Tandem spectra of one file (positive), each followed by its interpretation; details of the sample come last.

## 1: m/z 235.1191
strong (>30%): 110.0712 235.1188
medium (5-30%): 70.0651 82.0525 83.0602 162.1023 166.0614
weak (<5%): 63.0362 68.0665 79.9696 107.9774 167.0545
The ion is C11H15N4O2+. Class: Carboxylic acids and derivatives. Retention time: 11.8 min.
Annotated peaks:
70.0651 C4H8N+
83.0602 C4H7N2+
110.0712 C5H8N3+
162.1023 C9H12N3+
166.0614 C7H8N3O2+
235.1188 C11H15N4O2+ precursor

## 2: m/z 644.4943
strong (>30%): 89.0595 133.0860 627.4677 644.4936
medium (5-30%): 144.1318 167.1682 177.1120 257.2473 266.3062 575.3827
Likely formula C32H66O11 ([M+NH4]+, ion C32H70NO11+). Class: Organooxygen compounds. Retention time: 11.5 min.
Annotated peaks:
89.0595 C4H9O2+
133.0860 C6H13O3+
177.1120 C8H17O4+
257.2473 C16H33O2+
627.4677 C32H67O11+
644.4936 C32H70NO11+ precursor
Chance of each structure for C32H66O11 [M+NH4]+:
CCCCCCCCCCCCOCCOCCOCCOCCOCCOCCOCCOCCOCCOCCO 51%
other 49%

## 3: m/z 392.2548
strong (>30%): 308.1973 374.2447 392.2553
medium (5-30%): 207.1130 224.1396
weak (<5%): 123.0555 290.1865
Likely formula C21H33N3O4 ([M+H]+, ion C21H34N3O4+). Class: Benzene and substituted derivatives. Retention time: 10.4 min.
Annotated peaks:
207.1130 C11H15N2O2+
224.1396 C11H18N3O2+
290.1865 C16H24N3O2+
308.1973 C16H26N3O3+
392.2553 C21H34N3O4+ precursor
Chance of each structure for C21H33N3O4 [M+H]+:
CC(C)(C)C(=O)Nc1cc(NC(=O)C(C)(C)C)c(O)c(NC(=O)C(C)(C)C)c1 (in silico) 4%
CC(C)CC(=O)Nc1cc(NC(=O)CC(C)C)c(O)c(NC(=O)CC(C)C)c1 (in silico) 4%
CCCCC(=O)Nc1cc(NC(=O)CCCC)c(O)c(NC(=O)CCCC)c1 (in silico) 3%
other 89%

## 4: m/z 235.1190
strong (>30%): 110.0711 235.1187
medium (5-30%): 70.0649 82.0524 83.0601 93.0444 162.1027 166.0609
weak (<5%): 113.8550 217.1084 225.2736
Cyclo(his-pro), C11H14N4O2, [M+H]+, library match (level 2). SMILES C1(Cc2cnc[nH]2)NC(=O)C2CCCN2C1=O. (Carboxylic acids and derivatives). Retention time: 10.5 min.
Annotated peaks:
70.0649 C4H8N+
83.0601 C4H7N2+
93.0444 C5H5N2+
110.0711 C5H8N3+
162.1027 C9H12N3+
166.0609 C7H8N3O2+
217.1084 C11H13N4O+
235.1187 C11H15N4O2+ precursor

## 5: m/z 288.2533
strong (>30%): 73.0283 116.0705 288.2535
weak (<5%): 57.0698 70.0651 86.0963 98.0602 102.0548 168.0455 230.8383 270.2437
The ion is C16H34NO3+. Retention time: 10.1 min.
Annotated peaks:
57.0698 C4H9+
70.0651 C4H8N+
73.0283 C3H5O2+
86.0963 C5H12N+
98.0602 C5H8NO+
102.0548 C4H8NO2+
116.0705 C5H10NO2+
288.2535 C16H34NO3+ precursor

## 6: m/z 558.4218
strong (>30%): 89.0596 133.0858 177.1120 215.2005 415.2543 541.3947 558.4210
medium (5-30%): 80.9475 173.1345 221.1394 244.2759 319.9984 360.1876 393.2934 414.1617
Likely formula C27H56O10 ([M+NH4]+, ion C27H60NO10+). Class: Organooxygen compounds. Retention time: 10.8 min.
Annotated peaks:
89.0596 C4H9O2+
133.0858 C6H13O3+
177.1120 C8H17O4+
215.2005 C13H27O2+
415.2543 C18H39O10+
541.3947 C27H57O10+
558.4210 C27H60NO10+ precursor
Chance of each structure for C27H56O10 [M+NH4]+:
CCCCCCCCCOCCOCCOCCOCCOCCOCCOCCOCCOCCO 53%
other 47%

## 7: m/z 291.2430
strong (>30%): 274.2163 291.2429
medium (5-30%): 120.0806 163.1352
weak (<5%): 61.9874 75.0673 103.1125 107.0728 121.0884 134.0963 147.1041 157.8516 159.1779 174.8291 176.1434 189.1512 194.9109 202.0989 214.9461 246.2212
Likely formula C18H30N2O ([M+H]+, ion C18H31N2O+). Class: Pyridines and derivatives. Retention time: 10.2 min.
Annotated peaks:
120.0806 C8H10N+
134.0963 C9H12N+
163.1352 C11H17N+•
176.1434 C12H18N+
246.2212 C17H28N+
274.2163 C18H28NO+
291.2429 C18H31N2O+ precursor

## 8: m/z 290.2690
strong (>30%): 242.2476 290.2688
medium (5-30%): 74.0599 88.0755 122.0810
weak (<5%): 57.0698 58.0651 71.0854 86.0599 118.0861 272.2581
Likely formula C16H35NO3 ([M+H]+, ion C16H36NO3+). Class: Organonitrogen compounds. Retention time: 9.6 min.
Annotated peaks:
57.0698 C4H9+
58.0651 C3H8N+
71.0854 C5H11+
74.0599 C3H8NO+
88.0755 C4H10NO+
118.0861 C5H12NO2+
122.0810 C4H12NO3+
242.2476 C15H32NO+
272.2581 C16H34NO2+
290.2688 C16H36NO3+ precursor
Chance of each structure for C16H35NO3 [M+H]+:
N,N-bis(2-hydroxyethyl)dodecan-1-amine oxide, CCCCCCCCCCCC[N+]([O-])(CCO)CCO 49%
other 51%

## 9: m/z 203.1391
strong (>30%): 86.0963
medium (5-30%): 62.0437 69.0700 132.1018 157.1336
Likely formula C9H18N2O3 ([M+H]+, ion C9H19N2O3+). Class: Carboxylic acids and derivatives. Retention time: 11.2 min.
Annotated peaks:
69.0700 C5H9+
86.0963 C5H12N+
132.1018 C6H14NO2+
157.1336 C8H17N2O+
Chance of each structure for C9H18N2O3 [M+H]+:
2-(3-aminopropanoylamino)-3-methylpentanoic acid, CCC(C)C(NC(=O)CCN)C(=O)O 19%
Ala-Ile, CCC(C)C(NC(=O)C(C)N)C(=O)O 9%
Ala-Leu, CC(C)CC(NC(=O)C(C)N)C(=O)O 7%
other 65%

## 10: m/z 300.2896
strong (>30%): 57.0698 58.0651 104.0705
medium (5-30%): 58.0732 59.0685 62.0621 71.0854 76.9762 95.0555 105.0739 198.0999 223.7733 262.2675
The ion is C18H38NO2+. Retention time: 10.6 min.
Annotated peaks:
57.0698 C4H9+
58.0651 C3H8N+
71.0854 C5H11+
104.0705 C4H10NO2+
Chance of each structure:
laurcetium, CCCCCCCCCCCC[N+](C)(C)CC(=O)OCC as [M]+ 6%
carboxymethyl-dimethyl-tetradecylazanium, CCCCCCCCCCCCCC[N+](C)(C)CC(=O)O as [M+H]+ 4%
other 90%

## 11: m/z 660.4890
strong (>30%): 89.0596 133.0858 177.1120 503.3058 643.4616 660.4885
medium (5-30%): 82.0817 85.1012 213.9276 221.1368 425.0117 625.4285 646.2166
Likely formula C32H66O12 ([M+NH4]+, ion C32H70NO12+). Class: Organooxygen compounds. Retention time: 11.3 min.
Annotated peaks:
85.1012 C6H13+
89.0596 C4H9O2+
133.0858 C6H13O3+
177.1120 C8H17O4+
503.3058 C22H47O12+
643.4616 C32H67O12+
660.4885 C32H70NO12+ precursor
Chance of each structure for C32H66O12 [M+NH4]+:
CCCCCCCCCCOCCOCCOCCOCCOCCOCCOCCOCCOCCOCCOCCO 44%
other 56%

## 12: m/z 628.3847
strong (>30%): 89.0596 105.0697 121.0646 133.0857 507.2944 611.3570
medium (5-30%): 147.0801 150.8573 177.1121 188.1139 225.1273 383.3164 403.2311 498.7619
Ion formula probably C36H54NO8+. Retention time: 11.5 min.
Annotated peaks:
105.0697 C8H9+
121.0646 C8H9O+
147.0801 C10H11O+
225.1273 C16H17O+
403.2311 C20H35O8+
507.2944 C28H43O8+
611.3570 C36H51O8+

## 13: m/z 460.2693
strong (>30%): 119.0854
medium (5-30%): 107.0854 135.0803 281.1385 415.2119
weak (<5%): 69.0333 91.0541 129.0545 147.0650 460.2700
The ion is best explained as C26H38NO6+. Retention time: 10.0 min.
Annotated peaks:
107.0854 C8H11+
119.0854 C9H11+
135.0803 C9H11O+
281.1385 C15H21O5+
415.2119 C24H31O6+
460.2700 C26H38NO6+ precursor

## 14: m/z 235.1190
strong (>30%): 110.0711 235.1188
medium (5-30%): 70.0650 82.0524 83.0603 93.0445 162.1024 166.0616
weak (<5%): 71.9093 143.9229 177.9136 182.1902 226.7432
[M+H]+, C11H14N4O2, O=C1NC(Cc2cnc[nH]2)C(=O)N2CCCC12, Cyclo(his-pro) [level 2] Stereochemistry is not determined. (Organic acids and derivatives / Carboxylic acids and derivatives). Retention time: 11.2 min.
Annotated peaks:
70.0650 C4H8N+
83.0603 C4H7N2+
93.0445 C5H5N2+
110.0711 C5H8N3+
162.1024 C9H12N3+
166.0616 C7H8N3O2+
235.1188 C11H15N4O2+ precursor

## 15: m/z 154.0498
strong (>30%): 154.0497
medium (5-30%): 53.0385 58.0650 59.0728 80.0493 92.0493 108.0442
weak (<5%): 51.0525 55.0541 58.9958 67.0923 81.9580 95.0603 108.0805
Likely formula C7H7NO3 ([M+H]+, ion C7H8NO3+). Retention time: 10.6 min.
Annotated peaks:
53.0385 C4H5+
55.0541 C4H7+
80.0493 C5H6N+
92.0493 C6H6N+
108.0442 C6H6NO+
154.0497 C7H8NO3+ precursor

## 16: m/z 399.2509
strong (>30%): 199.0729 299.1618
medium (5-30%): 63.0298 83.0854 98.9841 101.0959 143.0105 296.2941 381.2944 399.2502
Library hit: Tri(butoxyethyl)phosphate; C18H39O7P; [M+H]+; CCCCOCCOP(=O)(OCCOCCCC)OCCOCCCC. Class: Organic phosphoric acids and derivatives. Retention time: 11.4 min.
Annotated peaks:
83.0854 C6H11+
98.9841 H4O4P+
101.0959 C6H13O+
143.0105 C2H8O5P+
199.0729 C6H16O5P+
299.1618 C12H28O6P+
399.2502 C18H40O7P+ precursor

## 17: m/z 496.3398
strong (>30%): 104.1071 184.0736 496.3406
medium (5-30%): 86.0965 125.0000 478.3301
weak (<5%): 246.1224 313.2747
lysophosphatidylcholine; LPC 16:0; C24H50NO7P; [M+H]+. Retention time: 11.5 min.
Annotated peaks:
86.0965 C5H12N+
104.1071 C5H14NO+
125.0000 C2H6O4P+
184.0736 C5H15NO4P+
478.3301 C24H49NO6P+
496.3406 C24H51NO7P+ precursor

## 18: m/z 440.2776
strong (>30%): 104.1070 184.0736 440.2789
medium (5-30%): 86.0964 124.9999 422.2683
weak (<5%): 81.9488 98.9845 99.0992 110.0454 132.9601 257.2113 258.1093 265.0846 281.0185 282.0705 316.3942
LPC 12:0, C20H42NO7P, [M+H]+; lysophosphatidylcholine by its class-specific fragments. Retention time: 9.5 min.
Annotated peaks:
86.0964 C5H12N+
104.1070 C5H14NO+
124.9999 C2H6O4P+
184.0736 C5H15NO4P+
257.2113 C15H29O3+
440.2789 C20H43NO7P+ precursor

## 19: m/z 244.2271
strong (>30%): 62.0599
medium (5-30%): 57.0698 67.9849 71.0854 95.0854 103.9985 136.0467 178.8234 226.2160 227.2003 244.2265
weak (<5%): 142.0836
Level 2: N-lauroylethanolamine | C14H29NO2 | [M+H]+ | CCCCCCCCCCCC(=O)NCCO Branching and double-bond position are not determined by this spectrum. Belongs to Organic nitrogen compounds / Organonitrogen compounds. Retention time: 10.4 min.
Annotated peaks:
57.0698 C4H9+
62.0599 C2H8NO+
71.0854 C5H11+
95.0854 C7H11+
226.2160 C14H28NO+
227.2003 C14H27O2+
244.2265 C14H30NO2+ precursor

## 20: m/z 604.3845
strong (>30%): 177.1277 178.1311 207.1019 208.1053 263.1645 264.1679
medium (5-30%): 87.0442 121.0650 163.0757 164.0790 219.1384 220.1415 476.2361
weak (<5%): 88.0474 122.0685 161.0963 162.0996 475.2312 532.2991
Cc1cc(CCC(=O)OCCOCCOCCOC(=O)CCc2cc(C)c(O)c(C(C)(C)C)c2)cc(C(C)(C)C)c1O or a close isomer (C34H50O8, [M+NH4]+). Class: Benzene and substituted derivatives. Retention time: 12.0 min.
Annotated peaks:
87.0442 C4H7O2+
121.0650 C8H9O+
163.0757 C10H11O2+
177.1277 C12H17O+
207.1019 C12H15O3+
219.1384 C14H19O2+
263.1645 C16H23O3+
475.2312 C26H35O8+
Chance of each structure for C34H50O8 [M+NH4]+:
Cc1cc(CCC(=O)OCCOCCOCCOC(=O)CCc2cc(C)c(O)c(C(C)(C)C)c2)cc(C(C)(C)C)c1O 45%
other 55%

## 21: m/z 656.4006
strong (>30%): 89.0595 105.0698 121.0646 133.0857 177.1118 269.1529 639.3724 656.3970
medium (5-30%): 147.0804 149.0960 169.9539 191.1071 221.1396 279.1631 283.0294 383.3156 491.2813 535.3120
Likely formula C34H54O11 ([M+NH4]+, ion C34H58NO11+). Retention time: 10.2 min.
Annotated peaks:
89.0595 C4H9O2+
105.0698 C8H9+
121.0646 C8H9O+
133.0857 C6H13O3+
147.0804 C10H11O+
149.0960 C10H13O+
177.1118 C8H17O4+
191.1071 C12H15O2+
269.1529 C18H21O2+
283.0294 C8H11O11+
383.3156 C23H43O4+
535.3120 C26H47O11+
639.3724 C34H55O11+
656.3970 C34H58NO11+ precursor
Chance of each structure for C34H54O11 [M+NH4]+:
CC(c1ccccc1)c1ccc(OCCOCCOCCOCCOCCOCCOCCOCCOCCOCCO)cc1 (in silico) 11%
other 89%

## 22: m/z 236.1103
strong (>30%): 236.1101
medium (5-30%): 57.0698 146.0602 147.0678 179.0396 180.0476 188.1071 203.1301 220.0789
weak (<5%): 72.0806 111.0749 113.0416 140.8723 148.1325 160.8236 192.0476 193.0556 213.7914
Likely formula C13H17NOS ([M+H]+, ion C13H18NOS+). Retention time: 10.2 min.
Annotated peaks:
57.0698 C4H9+
72.0806 C4H10N+
113.0416 C6H9S+
146.0602 C9H8NO+
147.0678 C9H9NO+•
179.0396 C9H9NOS+•
180.0476 C9H10NOS+
188.1071 C12H14NO+
192.0476 C10H10NOS+
193.0556 C10H11NOS+•
203.1301 C13H17NO+•
220.0789 C12H14NOS+
236.1101 C13H18NOS+ precursor

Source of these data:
Acquired on: Orbitrap Fusion Lumos
Preparation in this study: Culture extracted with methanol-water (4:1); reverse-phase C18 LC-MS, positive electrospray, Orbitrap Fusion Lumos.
Sample metadata: run type: medium control; treatment: cholic acid and deoxycholic acid without GR-7; material: culture; extract: methanol-water (4:1); method: C18 reverse phase, positive ESI, Orbitrap Fusion Lumos
Study: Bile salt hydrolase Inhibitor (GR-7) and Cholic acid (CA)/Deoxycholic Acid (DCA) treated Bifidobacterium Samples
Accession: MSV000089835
